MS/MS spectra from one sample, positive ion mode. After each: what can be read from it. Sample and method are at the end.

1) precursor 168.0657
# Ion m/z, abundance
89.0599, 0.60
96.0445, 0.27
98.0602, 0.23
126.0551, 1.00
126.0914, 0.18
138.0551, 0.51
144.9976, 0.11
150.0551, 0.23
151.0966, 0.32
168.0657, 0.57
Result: The ion is C8H10NO3+. Estimated probability 1.00. Elutes at 0.9 min.
Assigned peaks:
168.0657 C8H10NO3+ (precursor)
150.0551 C8H8NO2+ (H2O lost)
138.0551 C7H8NO2+ (CH2O lost)
126.0551 C6H8NO2+ (C2H2O lost)
98.0602 C5H8NO+ (C3H2O2 lost)
96.0445 C5H6NO+ (C3H4O2 lost)

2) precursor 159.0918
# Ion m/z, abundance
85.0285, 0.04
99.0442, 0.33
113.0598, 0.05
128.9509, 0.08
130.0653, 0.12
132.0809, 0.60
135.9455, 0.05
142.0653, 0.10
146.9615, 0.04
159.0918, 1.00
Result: The ion is C10H11N2+. Estimated probability 1.00. Elutes at 2.3 min.
Assigned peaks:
159.0918 C10H11N2+ (precursor)
142.0653 C10H8N+ (NH3 lost)
132.0809 C9H10N+ (HCN lost)
130.0653 C9H8N+ (CH3N lost)

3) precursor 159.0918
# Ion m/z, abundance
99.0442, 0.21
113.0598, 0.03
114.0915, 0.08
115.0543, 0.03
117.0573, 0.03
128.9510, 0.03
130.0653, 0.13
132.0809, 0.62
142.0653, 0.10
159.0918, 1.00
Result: The ion is C10H11N2+. Estimated probability 1.00. Elutes at 2.7 min.
Assigned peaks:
159.0918 C10H11N2+ (precursor)
142.0653 C10H8N+ (NH3 lost)
132.0809 C9H10N+ (HCN lost)
130.0653 C9H8N+ (CH3N lost)
115.0543 C9H7+ (CH4N2 lost)

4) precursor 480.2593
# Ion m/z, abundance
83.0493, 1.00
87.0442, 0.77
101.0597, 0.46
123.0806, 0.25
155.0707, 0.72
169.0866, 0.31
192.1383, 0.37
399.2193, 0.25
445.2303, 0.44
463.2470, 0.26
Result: The ion is C25H38NO8+. Estimated probability 0.99. Elutes at 7.9 min.
Assigned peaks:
192.1383 C12H18NO+
169.0866 C9H13O3+
155.0707 C8H11O3+
123.0806 C8H11O+
101.0597 C5H9O2+
87.0442 C4H7O2+
83.0493 C5H7O+

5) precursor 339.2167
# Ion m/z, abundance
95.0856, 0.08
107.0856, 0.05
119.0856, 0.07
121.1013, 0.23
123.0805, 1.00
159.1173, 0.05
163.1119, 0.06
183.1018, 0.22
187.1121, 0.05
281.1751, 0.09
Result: The ion is C19H31O5+. Estimated probability 1.00. Elutes at 8.3 min.
Assigned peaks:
281.1751 C16H25O4+ (C3H6O lost)
183.1018 C10H15O3+ (C9H16O2 lost)
163.1119 C11H15O+ (C8H16O4 lost)
159.1173 C12H15+ (C7H16O5 lost)
123.0805 C8H11O+
121.1013 C9H13+
119.0856 C9H11+
107.0856 C8H11+
95.0856 C7H11+

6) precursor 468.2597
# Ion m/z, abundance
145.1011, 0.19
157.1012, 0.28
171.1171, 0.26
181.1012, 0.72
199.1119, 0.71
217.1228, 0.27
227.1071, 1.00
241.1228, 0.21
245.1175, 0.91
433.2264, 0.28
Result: Likely formula C24H34O8 ([M+NH4]+, ion C24H38NO8+). Estimated probability 0.94. Elutes at 8.5 min.
Assigned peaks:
245.1175 C15H17O3+
241.1228 C16H17O2+
227.1071 C15H15O2+
217.1228 C14H17O2+
199.1119 C14H15O+
181.1012 C14H13+
171.1171 C13H15+
157.1012 C12H13+
145.1011 C11H13+

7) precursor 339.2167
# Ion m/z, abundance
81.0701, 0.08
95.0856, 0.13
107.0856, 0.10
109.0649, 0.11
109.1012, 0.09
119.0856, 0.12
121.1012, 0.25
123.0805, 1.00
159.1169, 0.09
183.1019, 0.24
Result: The ion is C19H31O5+. Estimated probability 1.00. Elutes at 8.8 min.
Assigned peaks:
183.1019 C10H15O3+ (C9H16O2 lost)
159.1169 C12H15+ (C7H16O5 lost)
123.0805 C8H11O+
121.1012 C9H13+
119.0856 C9H11+
109.1012 C8H13+
109.0649 C7H9O+
107.0856 C8H11+
95.0856 C7H11+
81.0701 C6H9+

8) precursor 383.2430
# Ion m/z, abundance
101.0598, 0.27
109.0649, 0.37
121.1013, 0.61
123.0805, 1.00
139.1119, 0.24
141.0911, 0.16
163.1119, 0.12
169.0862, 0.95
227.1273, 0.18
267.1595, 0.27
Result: The ion is C21H35O6+. Estimated probability 0.93. Elutes at 9.1 min.
Assigned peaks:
267.1595 C15H23O4+ (C6H12O2 lost)
227.1273 C12H19O4+ (C9H16O2 lost)
169.0862 C9H13O3+
163.1119 C11H15O+
141.0911 C8H13O2+
139.1119 C9H15O+
123.0805 C8H11O+
121.1013 C9H13+
109.0649 C7H9O+
101.0598 C5H9O2+

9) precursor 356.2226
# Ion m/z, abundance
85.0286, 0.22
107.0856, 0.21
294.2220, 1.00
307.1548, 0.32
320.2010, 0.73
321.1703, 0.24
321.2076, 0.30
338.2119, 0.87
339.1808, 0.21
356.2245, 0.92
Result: The ion is C22H30NO3+. Estimated probability 0.97. Elutes at 9.2 min.
Assigned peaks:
356.2245 C22H30NO3+ (precursor)
338.2119 C22H28NO2+ (H2O lost)
320.2010 C22H26NO+ (2 H2O lost)
294.2220 C21H28N+ (CH2O3 lost)
107.0856 C8H11+
85.0286 C4H5O2+

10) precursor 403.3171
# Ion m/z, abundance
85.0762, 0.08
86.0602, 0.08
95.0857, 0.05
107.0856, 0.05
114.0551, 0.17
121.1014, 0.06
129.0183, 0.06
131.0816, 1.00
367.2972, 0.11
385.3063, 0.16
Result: Likely formula C21H42N2O5 ([M+H]+, ion C21H43N2O5+). Estimated probability 0.94. Elutes at 9.3 min.
Assigned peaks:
385.3063 C21H41N2O4+ (H2O lost)
367.2972 C21H39N2O3+ (2 H2O lost)
131.0816 C5H11N2O2+
129.0183 C5H5O4+
121.1014 C9H13+
114.0551 C5H8NO2+
107.0856 C8H11+
95.0857 C7H11+
86.0602 C4H8NO+
85.0762 C4H9N2+

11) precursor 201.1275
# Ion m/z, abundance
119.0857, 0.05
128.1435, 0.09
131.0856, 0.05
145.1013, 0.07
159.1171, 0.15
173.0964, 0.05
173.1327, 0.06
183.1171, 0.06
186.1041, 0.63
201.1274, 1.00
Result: The ion is C14H17O+. Estimated probability 0.97. Elutes at 9.5 min.
Assigned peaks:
201.1274 C14H17O+ (precursor)
186.1041 C13H14O+•
183.1171 C14H15+ (H2O lost)
173.1327 C13H17+ (CO lost)
173.0964 C12H13O+ (C2H4 lost)
159.1171 C12H15+ (C2H2O lost)
145.1013 C11H13+ (C3H4O lost)
131.0856 C10H11+ (C4H6O lost)
119.0857 C9H11+ (C5H6O lost)

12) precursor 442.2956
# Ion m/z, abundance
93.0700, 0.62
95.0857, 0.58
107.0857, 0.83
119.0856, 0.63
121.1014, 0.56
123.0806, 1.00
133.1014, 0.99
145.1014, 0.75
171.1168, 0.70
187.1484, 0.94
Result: The ion is C27H40NO4+. Estimated probability 0.95. Elutes at 9.5 min.
Assigned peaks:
187.1484 C14H19+
171.1168 C13H15+
145.1014 C11H13+
133.1014 C10H13+
123.0806 C8H11O+
121.1014 C9H13+
119.0856 C9H11+
107.0857 C8H11+
95.0857 C7H11+
93.0700 C7H9+

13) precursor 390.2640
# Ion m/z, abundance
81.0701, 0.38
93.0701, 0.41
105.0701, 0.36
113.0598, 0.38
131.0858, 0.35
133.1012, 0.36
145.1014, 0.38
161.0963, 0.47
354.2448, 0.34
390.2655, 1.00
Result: The ion is C23H36NO4+. Estimated probability 1.00. Elutes at 9.6 min.
Assigned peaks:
390.2655 C23H36NO4+ (precursor)
161.0963 C11H13O+
145.1014 C11H13+
133.1012 C10H13+
131.0858 C10H11+
113.0598 C6H9O2+
105.0701 C8H9+
93.0701 C7H9+
81.0701 C6H9+

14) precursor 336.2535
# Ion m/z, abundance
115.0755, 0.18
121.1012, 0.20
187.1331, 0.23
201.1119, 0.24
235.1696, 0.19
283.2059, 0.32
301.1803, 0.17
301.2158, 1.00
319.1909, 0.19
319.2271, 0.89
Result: The ion is C20H34NO3+. Estimated probability 1.00. Elutes at 9.8 min.
Assigned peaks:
319.2271 C20H31O3+ (NH3 lost)
301.2158 C20H29O2+ (H2O + NH3 lost)
283.2059 C20H27O+ (2 H2O + NH3 lost)
235.1696 C15H23O2+ (C5H11NO lost)
187.1331 C10H19O3+ (C10H15N lost)
121.1012 C9H13+
115.0755 C6H11O2+

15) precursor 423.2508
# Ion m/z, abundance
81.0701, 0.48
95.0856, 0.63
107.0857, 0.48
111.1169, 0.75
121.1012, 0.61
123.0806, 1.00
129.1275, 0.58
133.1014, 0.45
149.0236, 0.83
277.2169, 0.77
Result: The ion is C25H36NaO4+. Another ion of the same compound would help confirm this. Estimated probability 0.97. Elutes at 9.9 min.
Assigned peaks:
277.2169 C18H29O2+ (C7H7NaO2 lost)
149.0236 C8H5O3+
133.1014 C10H13+
129.1275 C8H17O+
123.0806 C8H11O+
121.1012 C9H13+
111.1169 C8H15+
107.0857 C8H11+
95.0856 C7H11+
81.0701 C6H9+

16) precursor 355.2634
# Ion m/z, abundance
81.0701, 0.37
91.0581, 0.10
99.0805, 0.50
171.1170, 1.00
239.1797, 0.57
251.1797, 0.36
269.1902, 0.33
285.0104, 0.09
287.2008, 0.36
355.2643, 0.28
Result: The ion is C24H35O2+. Estimated probability 1.00. Elutes at 9.9 min.
Assigned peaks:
355.2643 C24H35O2+ (precursor)
287.2008 C19H27O2+ (C5H8 lost)
269.1902 C19H25O+ (C5H10O lost)
251.1797 C19H23+ (C5H12O2 lost)
239.1797 C18H23+ (C6H12O2 lost)
171.1170 C13H15+ (C11H20O2 lost)
99.0805 C6H11O+
81.0701 C6H9+

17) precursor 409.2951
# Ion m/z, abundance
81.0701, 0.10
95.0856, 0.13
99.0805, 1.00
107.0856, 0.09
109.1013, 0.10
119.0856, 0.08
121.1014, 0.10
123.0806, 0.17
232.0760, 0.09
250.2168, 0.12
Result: Likely formula C24H40O5 ([M+H]+, ion C24H41O5+). Estimated probability 0.82. Elutes at 10.1 min.
Assigned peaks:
123.0806 C8H11O+
121.1014 C9H13+
119.0856 C9H11+
109.1013 C8H13+
107.0856 C8H11+
99.0805 C6H11O+
95.0856 C7H11+
81.0701 C6H9+

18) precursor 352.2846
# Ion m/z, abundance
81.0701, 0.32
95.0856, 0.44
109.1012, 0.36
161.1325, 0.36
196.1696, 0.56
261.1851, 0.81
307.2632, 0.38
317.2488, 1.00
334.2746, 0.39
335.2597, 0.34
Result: The ion is C21H38NO3+. Estimated probability 1.00. Elutes at 10.1 min.
Assigned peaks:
334.2746 C21H36NO2+ (H2O lost)
317.2488 C21H33O2+ (H2O + NH3 lost)
307.2632 C20H35O2+ (CH3NO lost)
196.1696 C12H22NO+ (C9H16O2 lost)
161.1325 C12H17+ (C9H21NO3 lost)
109.1012 C8H13+
95.0856 C7H11+
81.0701 C6H9+

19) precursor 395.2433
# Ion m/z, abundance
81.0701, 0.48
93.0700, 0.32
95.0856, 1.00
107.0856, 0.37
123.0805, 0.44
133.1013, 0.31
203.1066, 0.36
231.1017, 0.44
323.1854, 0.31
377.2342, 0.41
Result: The ion is C22H35O6+. Estimated probability 0.97. Elutes at 10.3 min.
Assigned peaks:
323.1854 C18H27O5+ (C4H8O lost)
203.1066 C13H15O2+ (C9H20O4 lost)
133.1013 C10H13+
123.0805 C8H11O+
107.0856 C8H11+
95.0856 C7H11+
93.0700 C7H9+
81.0701 C6H9+

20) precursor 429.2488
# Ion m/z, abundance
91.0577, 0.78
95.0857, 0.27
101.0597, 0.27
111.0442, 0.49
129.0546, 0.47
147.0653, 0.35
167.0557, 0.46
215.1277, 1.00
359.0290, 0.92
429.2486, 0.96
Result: The ion is C22H37O8+. Estimated probability 0.99. Elutes at 10.4 min.
Assigned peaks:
429.2486 C22H37O8+ (precursor)
215.1277 C11H19O4+
167.0557 C5H11O6+
147.0653 C6H11O4+
129.0546 C6H9O3+
111.0442 C6H7O2+
101.0597 C5H9O2+
95.0857 C7H11+

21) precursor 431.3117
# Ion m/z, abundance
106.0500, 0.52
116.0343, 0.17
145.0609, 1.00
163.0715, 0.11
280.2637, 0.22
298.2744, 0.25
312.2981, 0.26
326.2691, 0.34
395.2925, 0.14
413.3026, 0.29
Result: Likely formula C22H42N2O6 ([M+H]+, ion C22H43N2O6+). Estimated probability 0.97. Elutes at 10.4 min.
Assigned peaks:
413.3026 C22H41N2O5+ (H2O lost)
326.2691 C19H36NO3+ (C3H7NO3 lost)
298.2744 C18H36NO2+ (C4H7NO4 lost)
280.2637 C18H34NO+ (C4H9NO5 lost)
163.0715 C5H11N2O4+
145.0609 C5H9N2O3+
116.0343 C4H6NO3+
106.0500 C3H8NO3+
Structure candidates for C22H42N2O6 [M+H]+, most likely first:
0.30 N-3-hydroxy-13-methyl-hexadecanoyl glycyl-serine, CC(C)CCCCCCCCCCCC(O)CC(=O)NCC(=O)NC(CO)C(=O)O
0.03 CCCCCCCCCCCCCCC(O)CC(=O)NCC(=O)NC(CO)C(=O)O (in silico)
0.03 CCCC(C)CCCCCCCCCC(O)CC(=O)NCC(=O)NC(CO)C(=O)O
0.64 something else

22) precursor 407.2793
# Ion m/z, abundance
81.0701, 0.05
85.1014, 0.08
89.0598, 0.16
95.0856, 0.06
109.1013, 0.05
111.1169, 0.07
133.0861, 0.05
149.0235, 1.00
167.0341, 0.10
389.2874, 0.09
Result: The ion is C24H39O5+. Estimated probability 0.99. Elutes at 11.0 min.
Assigned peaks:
167.0341 C8H7O4+
149.0235 C8H5O3+
111.1169 C8H15+
109.1013 C8H13+
95.0856 C7H11+
85.1014 C6H13+
81.0701 C6H9+

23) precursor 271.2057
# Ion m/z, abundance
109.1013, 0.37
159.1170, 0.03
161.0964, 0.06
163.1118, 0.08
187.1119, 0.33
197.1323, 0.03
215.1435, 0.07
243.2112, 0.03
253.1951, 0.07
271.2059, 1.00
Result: The ion is C19H27O+. Estimated probability 1.00. Elutes at 11.1 min.
Assigned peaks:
271.2059 C19H27O+ (precursor)
253.1951 C19H25+ (H2O lost)
243.2112 C18H27+ (CO lost)
215.1435 C15H19O+ (C4H8 lost)
197.1323 C15H17+ (C4H10O lost)
187.1119 C13H15O+ (C6H12 lost)
163.1118 C11H15O+ (C8H12 lost)
161.0964 C11H13O+ (C8H14 lost)
159.1170 C12H15+ (C7H12O lost)
109.1013 C8H13+ (C11H14O lost)

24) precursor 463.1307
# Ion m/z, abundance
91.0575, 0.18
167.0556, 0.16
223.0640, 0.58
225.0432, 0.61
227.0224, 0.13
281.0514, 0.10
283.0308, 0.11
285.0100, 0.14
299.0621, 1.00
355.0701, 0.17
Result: The ion is C23H22F3N2O3S+. Estimated probability 0.92. Elutes at 11.1 min.
Assigned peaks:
355.0701 C19H10F3N2O2+ (C4H12OS lost)
299.0621 C16H9F2N2O2+ (C7H13FOS lost)
281.0514 C16H7F2N2O+ (C7H15FO2S lost)
91.0575 C4H11S+

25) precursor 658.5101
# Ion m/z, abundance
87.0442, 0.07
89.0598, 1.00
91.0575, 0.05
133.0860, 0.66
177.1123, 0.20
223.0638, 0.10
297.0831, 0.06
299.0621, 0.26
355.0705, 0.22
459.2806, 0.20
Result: Likely formula C33H68O11 ([M+NH4]+, ion C33H72NO11+). Estimated probability 0.92. Elutes at 11.1 min.
Assigned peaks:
459.2806 C20H43O11+ (C13H29N lost)
177.1123 C8H17O4+
133.0860 C6H13O3+
89.0598 C4H9O2+
87.0442 C4H7O2+

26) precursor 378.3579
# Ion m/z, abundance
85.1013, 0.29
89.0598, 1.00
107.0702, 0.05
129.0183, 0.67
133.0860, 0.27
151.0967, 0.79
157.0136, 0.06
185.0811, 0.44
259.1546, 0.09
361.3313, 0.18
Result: Likely formula C21H44O4 ([M+NH4]+, ion C21H48NO4+). Likely class: Organooxygen compounds. Estimated probability 0.95. Elutes at 11.7 min.
Assigned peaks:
361.3313 C21H45O4+ (NH3 lost)
151.0967 C6H15O4+
107.0702 C4H11O3+
85.1013 C6H13+
Structure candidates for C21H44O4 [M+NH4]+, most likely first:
0.46 2-[2-(2-pentadecoxyethoxy)ethoxy]ethanol, CCCCCCCCCCCCCCCOCCOCCOCCO
0.54 something else

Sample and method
Source given for the study: environmental samples
MS platform: Q Exactive
Study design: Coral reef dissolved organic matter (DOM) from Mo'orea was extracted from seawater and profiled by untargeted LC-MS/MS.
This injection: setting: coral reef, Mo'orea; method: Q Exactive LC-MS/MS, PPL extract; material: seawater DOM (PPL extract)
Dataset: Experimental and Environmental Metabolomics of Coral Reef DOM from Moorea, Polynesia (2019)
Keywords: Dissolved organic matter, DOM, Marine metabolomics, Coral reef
